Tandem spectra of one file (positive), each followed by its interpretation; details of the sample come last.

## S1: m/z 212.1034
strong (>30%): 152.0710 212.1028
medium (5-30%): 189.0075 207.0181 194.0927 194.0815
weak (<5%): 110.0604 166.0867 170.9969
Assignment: Composition C9H14N3O3+; not identified further. Energy setting: 20.
Peak assignments: 110.0604 = C6H8NO+ loss of C3H6N2O2; 152.0710 = C8H10NO2+ loss of CH4N2O; 194.0927 = C9H12N3O2+ loss of H2O; 212.1028 = C9H14N3O3+ precursor

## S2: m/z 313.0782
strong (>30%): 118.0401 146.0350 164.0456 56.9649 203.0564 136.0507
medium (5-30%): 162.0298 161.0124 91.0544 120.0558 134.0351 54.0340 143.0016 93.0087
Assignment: C11H13N4O7+; most likely C11H12N4O7 as [M+H]+. No structure assigned. Energy setting: 60.
Peak assignments: 54.0340 = C3H4N+; 91.0544 = C7H7+; 93.0087 = C4HN2O+; 118.0401 = C6H4N3+ loss of C5H9NO7; 120.0558 = C6H6N3+ loss of C5H7NO7; 134.0351 = C6H4N3O+ loss of C5H9NO6; 136.0507 = C6H6N3O+ loss of C5H7NO6; 146.0350 = C7H4N3O+ loss of C4H9NO6; 162.0298 = C7H4N3O2+ loss of C4H9NO5; 164.0456 = C7H6N3O2+ loss of C4H7NO5; 203.0564 = C9H7N4O2+ loss of C2H6O5

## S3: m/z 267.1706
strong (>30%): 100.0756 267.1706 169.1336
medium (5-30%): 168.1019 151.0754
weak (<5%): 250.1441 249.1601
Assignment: C14H23N2O3+; most likely C14H22N2O3 as [M+H]+. No structure assigned. Energy setting: 25.
Peak assignments: 100.0756 = C5H10NO+ loss of C9H13NO2; 151.0754 = C9H11O2+ loss of C5H12N2O; 168.1019 = C9H14NO2+ loss of C5H9NO; 169.1336 = C9H17N2O+ loss of C5H6O2; 250.1441 = C14H20NO3+ loss of NH3; 267.1706 = C14H23N2O3+ precursor

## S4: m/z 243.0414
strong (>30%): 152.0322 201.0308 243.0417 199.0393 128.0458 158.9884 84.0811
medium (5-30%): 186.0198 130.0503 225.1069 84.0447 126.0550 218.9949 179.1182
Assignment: C7H12N2NaO4S+; most likely C7H12N2O4S as [M+Na]+. No structure assigned. Class: Carboxylic acids and derivatives. Energy setting: 30.
Peak assignments: 84.0447 = C4H6NO+ loss of C3H6NNaO3S; 84.0811 = C5H10N+ loss of C2H2NNaO4S; 126.0550 = C6H8NO2+ loss of CH4NNaO2S; 130.0503 = C5H8NO3+ loss of C2H4NNaOS; 152.0322 = C5H7NNaO3+ loss of C2H5NOS; 186.0198 = C5H9NNaO3S+ loss of C2H3NO; 201.0308 = C5H10N2NaO3S+ loss of C2H2O; 243.0417 = C7H12N2NaO4S+ precursor

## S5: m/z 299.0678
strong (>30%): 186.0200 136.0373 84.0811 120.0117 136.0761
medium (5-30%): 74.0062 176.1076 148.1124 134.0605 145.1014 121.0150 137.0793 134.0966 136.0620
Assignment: C10H16N2NaO5S+; most likely C10H16N2O5S as [M+Na]+. No structure assigned. Energy setting: 40.
Peak assignments: 74.0062 = C2H4NS+; 84.0811 = C5H10N+; 120.0117 = C3H6NO2S+ loss of C7H10NNaO3; 134.0605 = C8H8NO+ loss of C2H8NNaO4S; 134.0966 = C9H12N+ loss of CH4NNaO5S; 136.0373 = C5H7NNaO2+ loss of C5H9NO3S; 136.0761 = C8H10NO+ loss of C2H6NNaO4S; 148.1124 = C10H14N+ loss of H2NNaO5S; 186.0200 = C5H9NNaO3S+ loss of C5H7NO2

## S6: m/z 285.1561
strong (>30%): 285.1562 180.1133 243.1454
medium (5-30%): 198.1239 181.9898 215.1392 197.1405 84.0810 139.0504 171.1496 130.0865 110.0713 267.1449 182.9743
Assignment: C12H21N4O4+; most likely C12H20N4O4 as [M+H]+. No structure assigned. Energy setting: 30.
Peak assignments: 84.0810 = C5H10N+; 110.0713 = C5H8N3+ loss of C7H13NO4; 130.0865 = C6H12NO2+ loss of C6H9N3O2; 139.0504 = C6H7N2O2+ loss of C6H14N2O2; 171.1496 = C9H19N2O+ loss of C3H2N2O3; 180.1133 = C9H14N3O+ loss of C3H7NO3; 197.1405 = C9H17N4O+ loss of C3H4O3; 198.1239 = C9H16N3O2+ loss of C3H5NO2; 215.1392 = C10H19N2O3+ loss of C2H2N2O; 243.1454 = C10H19N4O3+ loss of C2H2O; 267.1449 = C12H19N4O3+ loss of H2O; 285.1562 = C12H21N4O4+ precursor

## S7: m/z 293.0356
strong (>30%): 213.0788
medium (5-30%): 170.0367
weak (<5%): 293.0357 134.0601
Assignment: C10H14ClN2O4S+; most likely C10H13ClN2O4S as [M+H]+. No structure assigned. Energy setting: 30.
Peak assignments: 170.0367 = C8H9ClNO+ loss of C2H5NO3S; 213.0788 = C10H14ClN2O+ loss of SO3; 293.0357 = C10H14ClN2O4S+ precursor
Structure candidates for C10H13ClN2O4S [M+H]+, most likely first: O=S(=O)(O)Oc1ccc(N2CCNCC2)cc1Cl (in silico), p=9%; O=S(=O)(O)Oc1cc(N2CCNCC2)ccc1Cl (in silico), p=3%; not listed, p=88%

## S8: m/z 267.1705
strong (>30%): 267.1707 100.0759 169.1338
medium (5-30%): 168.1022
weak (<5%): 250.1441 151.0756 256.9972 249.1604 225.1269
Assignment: C14H23N2O3+; most likely C14H22N2O3 as [M+H]+. No structure assigned. Energy setting: 20.
Peak assignments: 100.0759 = C5H10NO+ loss of C9H13NO2; 151.0756 = C9H11O2+ loss of C5H12N2O; 168.1022 = C9H14NO2+ loss of C5H9NO; 169.1338 = C9H17N2O+ loss of C5H6O2; 250.1441 = C14H20NO3+ loss of NH3; 267.1707 = C14H23N2O3+ precursor

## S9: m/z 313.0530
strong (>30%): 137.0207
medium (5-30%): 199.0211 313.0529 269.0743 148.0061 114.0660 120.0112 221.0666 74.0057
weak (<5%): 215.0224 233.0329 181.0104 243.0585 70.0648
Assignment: C11H14NaO9+; most likely C11H14O9 as [M+Na]+. No structure assigned. Energy setting: 25.
Peak assignments: 137.0207 = C5H6NaO3+ loss of C6H8O6; 181.0104 = C6H6NaO5+ loss of C5H8O4; 199.0211 = C6H8NaO6+ loss of C5H6O3; 221.0666 = C8H13O7+ loss of C3HNaO2; 313.0529 = C11H14NaO9+ precursor

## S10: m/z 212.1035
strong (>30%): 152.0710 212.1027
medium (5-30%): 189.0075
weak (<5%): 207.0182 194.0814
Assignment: Composition C9H14N3O3+; not identified further. Energy setting: 10.
Peak assignments: 152.0710 = C8H10NO2+ loss of CH4N2O; 212.1027 = C9H14N3O3+ precursor

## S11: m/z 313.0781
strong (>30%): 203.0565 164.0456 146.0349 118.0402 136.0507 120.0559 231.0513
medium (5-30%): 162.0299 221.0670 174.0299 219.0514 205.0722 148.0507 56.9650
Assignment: C11H13N4O7+; most likely C11H12N4O7 as [M+H]+. No structure assigned. Energy setting: 50.
Peak assignments: 118.0402 = C6H4N3+ loss of C5H9NO7; 120.0559 = C6H6N3+ loss of C5H7NO7; 136.0507 = C6H6N3O+ loss of C5H7NO6; 146.0349 = C7H4N3O+ loss of C4H9NO6; 148.0507 = C7H6N3O+ loss of C4H7NO6; 162.0299 = C7H4N3O2+ loss of C4H9NO5; 164.0456 = C7H6N3O2+ loss of C4H7NO5; 203.0565 = C9H7N4O2+ loss of C2H6O5; 205.0722 = C9H9N4O2+ loss of C2H4O5; 219.0514 = C9H7N4O3+ loss of C2H6O4; 221.0670 = C9H9N4O3+ loss of C2H4O4

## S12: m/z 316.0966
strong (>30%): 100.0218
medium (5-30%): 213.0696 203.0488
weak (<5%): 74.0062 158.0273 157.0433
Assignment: C12H18N3O5S+; most likely C12H17N3O5S as [M+H]+. No structure assigned. Energy setting: 40.
Peak assignments: 74.0062 = C2H4NS+; 100.0218 = C4H6NS+; 203.0488 = C7H11N2O3S+ loss of C5H7NO2; 213.0696 = C9H13N2O2S+ loss of C3H5NO3

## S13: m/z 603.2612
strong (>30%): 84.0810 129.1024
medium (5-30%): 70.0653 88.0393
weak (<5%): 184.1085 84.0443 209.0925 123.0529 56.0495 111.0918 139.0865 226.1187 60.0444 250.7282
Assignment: C24H39N6O12+; most likely C24H38N6O12 as [M+H]+. No structure assigned. Energy setting: 60.
Peak assignments: 70.0653 = C4H8N+; 84.0443 = C4H6NO+; 84.0810 = C5H10N+; 88.0393 = C3H6NO2+; 129.1024 = C6H13N2O+; 184.1085 = C8H14N3O2+; 209.0925 = C10H13N2O3+
Structure candidates for C24H38N6O12 [M+H]+, most likely first: NCCCCC(NC(=O)C(N)CC(=O)O)C(=O)NC(CCC(=O)O)C(=O)N1CCCC1C(=O)NC(CC(=O)O)C(=O)O (in silico), p=10%; not listed, p=90%

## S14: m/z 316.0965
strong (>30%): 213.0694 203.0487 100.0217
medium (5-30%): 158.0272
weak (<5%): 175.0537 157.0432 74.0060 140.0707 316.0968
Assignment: C12H18N3O5S+; most likely C12H17N3O5S as [M+H]+. No structure assigned. Class: Carboxylic acids and derivatives. Energy setting: 30.
Peak assignments: 100.0217 = C4H6NS+; 157.0432 = C6H9N2OS+ loss of C6H9NO4; 158.0272 = C6H8NO2S+ loss of C6H10N2O3; 175.0537 = C6H11N2O2S+ loss of C6H7NO3; 203.0487 = C7H11N2O3S+ loss of C5H7NO2; 213.0694 = C9H13N2O2S+ loss of C3H5NO3; 316.0968 = C12H18N3O5S+ precursor

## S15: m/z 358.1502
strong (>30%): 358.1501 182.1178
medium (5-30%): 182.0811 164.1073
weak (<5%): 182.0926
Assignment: Tentative composition C16H24NO8+. Energy setting: 15.
Peak assignments: 164.1073 = C10H14NO+ loss of C6H10O7; 182.0811 = C9H12NO3+ loss of C7H12O5; 182.1178 = C10H16NO2+ loss of C6H8O6; 358.1501 = C16H24NO8+ precursor

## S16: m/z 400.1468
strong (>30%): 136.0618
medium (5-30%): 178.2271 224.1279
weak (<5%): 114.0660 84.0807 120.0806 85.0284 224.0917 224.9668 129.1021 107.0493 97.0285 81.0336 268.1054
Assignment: C15H22N5O8+; most likely C15H21N5O8 as [M+H]+. No structure assigned. Energy setting: 40.
Peak assignments: 84.0807 = C5H10N+; 114.0660 = C4H8N3O+; 120.0806 = C8H10N+; 136.0618 = C5H6N5+; 224.1279 = C12H18NO3+ loss of C3H4N4O5
Structure candidates for C15H21N5O8 [M+H]+, most likely first: Nc1ncnc2c1ncn2C1OC(COC2OC(CO)C(O)C2O)C(O)C1O, p=34%; Nc1ncnc2c1ncn2C1OC(CO)C(OC2OC(CO)C(O)C2O)C1O, p=18%; Nc1ncnc2c1ncn2C1OC(CO)C(O)C1OC1OC(CO)C(O)C1O, p=11%; Nc1ncnc2c1ncn2C1OC(COC2OCC(O)C(O)C2O)C(O)C1O, p=4%; OCC1OC(Nc2ncnc3c2ncn3C2OC(CO)C(O)C2O)C(O)C1O, p=4%; not listed, p=29%

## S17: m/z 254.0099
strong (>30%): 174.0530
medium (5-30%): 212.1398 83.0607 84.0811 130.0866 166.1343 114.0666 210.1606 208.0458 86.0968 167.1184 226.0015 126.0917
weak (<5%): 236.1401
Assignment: Paracetamol sulfate, CC(=O)Nc1ccc(OS(=O)(=O)O)cc1 or a close isomer (C8H9NO5S, [M+Na]+). Energy setting: 25.
Peak assignments: 174.0530 = C8H9NNaO2+ loss of SO3

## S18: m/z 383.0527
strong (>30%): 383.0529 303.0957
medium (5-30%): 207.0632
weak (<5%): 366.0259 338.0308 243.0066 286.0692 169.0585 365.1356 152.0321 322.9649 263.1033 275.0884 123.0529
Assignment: C13H16N2NaO8S+; most likely C13H16N2O8S as [M+Na]+. No structure assigned. Energy setting: 15.
Peak assignments: 169.0585 = C5H10N2NaO3+; 207.0632 = C9H12NaO4+ loss of C4H4N2O4S; 243.0066 = C8H7N2O5S+ loss of C5H9NaO3; 286.0692 = C13H13NNaO5+ loss of H3NO3S; 303.0957 = C13H16N2NaO5+ loss of SO3; 338.0308 = C12H13NNaO7S+ loss of CH3NO; 366.0259 = C13H13NNaO8S+ loss of NH3; 383.0529 = C13H16N2NaO8S+ precursor

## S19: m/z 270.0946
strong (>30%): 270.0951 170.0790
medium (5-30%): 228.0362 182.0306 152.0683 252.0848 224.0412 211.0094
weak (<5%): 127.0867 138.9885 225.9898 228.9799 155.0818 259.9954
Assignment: C10H17NNaO6+; most likely C10H17NO6 as [M+Na]+. No structure assigned. Energy setting: 20.
Peak assignments: 152.0683 = C6H11NNaO2+ loss of C4H6O4; 170.0790 = C6H13NNaO3+ loss of C4H4O3; 252.0848 = C10H15NNaO5+ loss of H2O; 270.0951 = C10H17NNaO6+ precursor

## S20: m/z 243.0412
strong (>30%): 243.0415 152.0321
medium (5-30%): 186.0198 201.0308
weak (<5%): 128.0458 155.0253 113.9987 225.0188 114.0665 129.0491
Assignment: C7H12N2NaO4S+; most likely C7H12N2O4S as [M+Na]+. No structure assigned. Energy setting: 20.
Peak assignments: 152.0321 = C5H7NNaO3+ loss of C2H5NOS; 186.0198 = C5H9NNaO3S+ loss of C2H3NO; 201.0308 = C5H10N2NaO3S+ loss of C2H2O; 243.0415 = C7H12N2NaO4S+ precursor

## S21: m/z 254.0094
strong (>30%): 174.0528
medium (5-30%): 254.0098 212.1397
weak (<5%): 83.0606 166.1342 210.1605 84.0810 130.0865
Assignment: Paracetamol sulfate, CC(=O)Nc1ccc(OS(=O)(=O)O)cc1 or a close isomer (C8H9NO5S, [M+Na]+). Energy setting: 20.
Peak assignments: 174.0528 = C8H9NNaO2+ loss of SO3; 254.0098 = C8H9NNaO5S+ precursor

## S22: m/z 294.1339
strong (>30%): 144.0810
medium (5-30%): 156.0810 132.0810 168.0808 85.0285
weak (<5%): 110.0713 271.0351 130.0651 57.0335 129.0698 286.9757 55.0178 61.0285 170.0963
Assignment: C15H20NO5+; most likely C15H19NO5 as [M+H]+. No structure assigned. Energy setting: 40.
Peak assignments: 57.0335 = C3H5O+; 85.0285 = C4H5O2+; 130.0651 = C9H8N+ loss of C6H12O5; 132.0810 = C9H10N+ loss of C6H10O5; 144.0810 = C10H10N+ loss of C5H10O5; 156.0810 = C11H10N+ loss of C4H10O5; 168.0808 = C12H10N+ loss of C3H10O5
Structure candidates for C15H19NO5 [M+H]+, most likely first: OCCc1cn(C2OC(CO)C(O)C2O)c2ccccc12 (in silico), p=19%; not listed, p=81%

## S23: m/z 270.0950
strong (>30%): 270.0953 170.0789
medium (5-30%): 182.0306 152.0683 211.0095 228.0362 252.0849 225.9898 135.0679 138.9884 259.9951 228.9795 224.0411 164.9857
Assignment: C10H17NNaO6+; most likely C10H17NO6 as [M+Na]+. No structure assigned. Energy setting: 25.
Peak assignments: 135.0679 = C8H9NO+•; 152.0683 = C6H11NNaO2+ loss of C4H6O4; 170.0789 = C6H13NNaO3+ loss of C4H4O3; 252.0849 = C10H15NNaO5+ loss of H2O; 270.0953 = C10H17NNaO6+ precursor

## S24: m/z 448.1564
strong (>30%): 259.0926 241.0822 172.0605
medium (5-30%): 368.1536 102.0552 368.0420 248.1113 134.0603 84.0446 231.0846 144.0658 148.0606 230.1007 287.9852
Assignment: C17H26N3O11+; most likely C17H25N3O11 as [M+H]+. No structure assigned. Energy setting: 25.
Peak assignments: 84.0446 = C4H6NO+; 102.0552 = C4H8NO2+; 134.0603 = C8H8NO+; 144.0658 = C6H10NO3+; 148.0606 = C5H10NO4+; 172.0605 = C7H10NO4+; 231.0846 = C8H13N3O5+•; 241.0822 = C10H13N2O5+; 259.0926 = C10H15N2O6+ loss of C7H11NO5

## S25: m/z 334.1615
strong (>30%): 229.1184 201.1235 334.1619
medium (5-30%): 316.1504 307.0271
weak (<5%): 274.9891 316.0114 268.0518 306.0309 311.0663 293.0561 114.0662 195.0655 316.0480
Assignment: C13H24N3O7+; most likely C13H23N3O7 as [M+H]+. No structure assigned. Energy setting: 10.
Peak assignments: 201.1235 = C9H17N2O3+ loss of C4H7NO4; 229.1184 = C10H17N2O4+ loss of C3H7NO3; 316.1504 = C13H22N3O6+ loss of H2O; 334.1619 = C13H24N3O7+ precursor

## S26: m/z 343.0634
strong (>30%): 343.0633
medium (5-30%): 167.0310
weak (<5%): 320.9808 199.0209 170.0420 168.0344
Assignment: C12H16NaO10+; most likely C12H16O10 as [M+Na]+. No structure assigned. Energy setting: 10.
Peak assignments: 167.0310 = C6H8NaO4+ loss of C6H8O6; 199.0209 = C6H8NaO6+ loss of C6H8O4; 343.0633 = C12H16NaO10+ precursor

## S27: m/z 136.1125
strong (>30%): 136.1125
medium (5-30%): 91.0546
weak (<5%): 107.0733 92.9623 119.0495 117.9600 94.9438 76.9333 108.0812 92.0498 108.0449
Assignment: Composition C9H14N+; not identified further. Energy setting: 20.
Peak assignments: 91.0546 = C7H7+ loss of C2H7N; 92.0498 = C6H6N+ loss of C3H8; 107.0733 = C7H9N+•; 108.0812 = C7H10N+ loss of C2H4; 136.1125 = C9H14N+ precursor

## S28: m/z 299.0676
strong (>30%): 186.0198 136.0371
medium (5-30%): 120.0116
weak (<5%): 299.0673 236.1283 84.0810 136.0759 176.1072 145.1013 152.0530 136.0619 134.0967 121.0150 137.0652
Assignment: C10H16N2NaO5S+; most likely C10H16N2O5S as [M+Na]+. No structure assigned. Energy setting: 30.
Peak assignments: 120.0116 = C3H6NO2S+ loss of C7H10NNaO3; 136.0371 = C5H7NNaO2+ loss of C5H9NO3S; 186.0198 = C5H9NNaO3S+ loss of C5H7NO2; 299.0673 = C10H16N2NaO5S+ precursor

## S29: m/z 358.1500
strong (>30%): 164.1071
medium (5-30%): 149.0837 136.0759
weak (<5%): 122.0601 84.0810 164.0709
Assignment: Composition C16H24NO8+; not identified further. Energy setting: 60.
Peak assignments: 136.0759 = C8H10NO+; 149.0837 = C9H11NO+•; 164.1071 = C10H14NO+ loss of C6H10O7

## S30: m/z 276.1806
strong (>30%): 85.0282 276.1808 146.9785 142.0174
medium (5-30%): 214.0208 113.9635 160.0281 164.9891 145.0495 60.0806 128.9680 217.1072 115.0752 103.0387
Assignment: Fragments are those of a acylcarnitine. Mass fits CAR 6:0;O, C13H25NO5, as [M+H]+. The places of the oxygens and of any double bond are not determined. Energy setting: 25.
Peak assignments: 60.0806 = C3H10N+; 85.0282 = C4H5O2+ loss of C9H21NO3; 103.0387 = C4H7O3+ loss of C9H19NO2; 115.0752 = C6H11O2+ loss of C7H15NO3; 145.0495 = C6H9O4+ loss of C7H17NO; 217.1072 = C10H17O5+ loss of C3H9N; 276.1808 = C13H26NO5+ precursor

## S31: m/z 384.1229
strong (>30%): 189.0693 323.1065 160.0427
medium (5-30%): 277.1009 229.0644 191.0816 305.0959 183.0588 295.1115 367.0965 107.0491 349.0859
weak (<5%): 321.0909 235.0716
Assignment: Composition C16H22N3O6S+; not identified further. Energy setting: 25.
Peak assignments: 107.0491 = C7H7O+; 160.0427 = C6H10NO2S+; 183.0588 = C8H11N2OS+; 191.0816 = C10H11N2O2+ loss of C6H11NO4S; 229.0644 = C9H13N2O3S+ loss of C7H9NO3; 235.0716 = C11H11N2O4+ loss of C5H11NO2S; 277.1009 = C14H17N2O2S+ loss of C2H5NO4; 295.1115 = C14H19N2O3S+ loss of C2H3NO3; 305.0959 = C15H17N2O3S+ loss of CH5NO3; 321.0909 = C15H17N2O4S+ loss of CH5NO2; 323.1065 = C15H19N2O4S+ loss of CH3NO2; 349.0859 = C16H17N2O5S+ loss of H2O + NH3; 367.0965 = C16H19N2O6S+ loss of NH3

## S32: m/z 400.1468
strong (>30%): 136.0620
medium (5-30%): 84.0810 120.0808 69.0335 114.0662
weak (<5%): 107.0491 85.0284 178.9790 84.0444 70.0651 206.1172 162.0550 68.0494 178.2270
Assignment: C15H22N5O8+; most likely C15H21N5O8 as [M+H]+. No structure assigned. Energy setting: 60.
Peak assignments: 69.0335 = C4H5O+; 84.0810 = C5H10N+; 107.0491 = C7H7O+; 114.0662 = C4H8N3O+; 120.0808 = C8H10N+; 136.0620 = C5H6N5+
Structure candidates for C15H21N5O8 [M+H]+, most likely first: Nc1ncnc2c1ncn2C1OC(COC2OC(CO)C(O)C2O)C(O)C1O, p=34%; Nc1ncnc2c1ncn2C1OC(CO)C(OC2OC(CO)C(O)C2O)C1O, p=18%; Nc1ncnc2c1ncn2C1OC(CO)C(O)C1OC1OC(CO)C(O)C1O, p=11%; Nc1ncnc2c1ncn2C1OC(COC2OCC(O)C(O)C2O)C(O)C1O, p=4%; OCC1OC(Nc2ncnc3c2ncn3C2OC(CO)C(O)C2O)C(O)C1O, p=4%; not listed, p=29%

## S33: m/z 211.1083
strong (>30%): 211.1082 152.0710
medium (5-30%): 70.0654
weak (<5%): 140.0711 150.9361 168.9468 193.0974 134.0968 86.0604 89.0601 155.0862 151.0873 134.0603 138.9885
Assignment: Tentative composition C10H15N2O3+. Energy setting: 20.
Peak assignments: 70.0654 = C4H8N+ loss of C6H7NO3; 86.0604 = C4H8NO+ loss of C6H7NO2; 89.0601 = C4H9O2+ loss of C6H6N2O; 134.0968 = C9H12N+ loss of CH3NO3; 140.0711 = C7H10NO2+ loss of C3H5NO; 152.0710 = C8H10NO2+ loss of C2H5NO; 193.0974 = C10H13N2O2+ loss of H2O; 211.1082 = C10H15N2O3+ precursor

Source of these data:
Study organism: Homo sapiens
Data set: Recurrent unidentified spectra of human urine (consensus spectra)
